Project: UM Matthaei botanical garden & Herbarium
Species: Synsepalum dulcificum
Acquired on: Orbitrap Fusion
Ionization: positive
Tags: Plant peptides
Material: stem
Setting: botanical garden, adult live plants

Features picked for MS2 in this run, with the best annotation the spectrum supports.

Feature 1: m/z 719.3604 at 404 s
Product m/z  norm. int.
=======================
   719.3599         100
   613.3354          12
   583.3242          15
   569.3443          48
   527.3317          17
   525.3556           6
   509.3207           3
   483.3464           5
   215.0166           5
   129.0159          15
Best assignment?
Ion C36H56NaO13+, likely [M+Na]+ of C36H56O13; structure open. Likely class: Steroids and steroid derivatives. (p = 0.93).
Assigned peaks: 719.3599 = C36H56NaO13+ precursor; 569.3443 = C32H50NaO7+; 215.0166 = C6H8NaO7+; 129.0159 = C3H6NaO4+

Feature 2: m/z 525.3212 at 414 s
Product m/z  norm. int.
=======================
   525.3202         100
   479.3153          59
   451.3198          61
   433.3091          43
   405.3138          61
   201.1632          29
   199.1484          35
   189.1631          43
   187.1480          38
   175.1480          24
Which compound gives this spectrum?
Best ion formula, uncertain: C32H45O6+. (p = 0.81).
Assigned peaks: 525.3202 = C32H45O6+ precursor; 479.3153 = C31H43O4+ loss of CH2O2; 451.3198 = C30H43O3+ loss of C2H2O3; 433.3091 = C30H41O2+ loss of C2H4O4; 405.3138 = C29H41O+; 199.1484 = C15H19+

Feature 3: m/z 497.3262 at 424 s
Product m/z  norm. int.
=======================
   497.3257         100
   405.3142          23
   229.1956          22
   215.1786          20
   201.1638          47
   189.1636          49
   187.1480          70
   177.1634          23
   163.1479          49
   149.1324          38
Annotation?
Ion formula C31H45O5+; adduct and structure open. (p = 0.94).
Assigned peaks: 497.3257 = C31H45O5+ precursor; 405.3142 = C29H41O+ loss of C2H4O4; 229.1956 = C17H25+; 215.1786 = C16H23+; 149.1324 = C11H17+

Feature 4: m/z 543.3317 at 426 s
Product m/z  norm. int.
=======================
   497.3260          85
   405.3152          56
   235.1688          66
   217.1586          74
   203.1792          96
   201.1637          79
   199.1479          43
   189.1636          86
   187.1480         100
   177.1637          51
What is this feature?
Ion formula C32H47O7+; adduct and structure open. (p = 0.99).
Assigned peaks: 497.3260 = C31H45O5+ loss of CH2O2; 405.3152 = C29H41O+; 235.1688 = C15H23O2+; 217.1586 = C15H21O+; 203.1792 = C15H23+; 199.1479 = C15H19+

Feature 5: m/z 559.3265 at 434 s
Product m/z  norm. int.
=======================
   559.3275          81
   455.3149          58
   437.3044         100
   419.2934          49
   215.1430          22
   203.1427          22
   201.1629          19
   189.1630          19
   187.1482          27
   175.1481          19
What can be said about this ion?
Ion formula C32H47O8+; adduct and structure open. (p = 0.98).
Assigned peaks: 559.3275 = C32H47O8+ precursor; 455.3149 = C29H43O4+; 437.3044 = C29H41O3+; 419.2934 = C29H39O2+; 215.1430 = C15H19O+; 203.1427 = C14H19O+
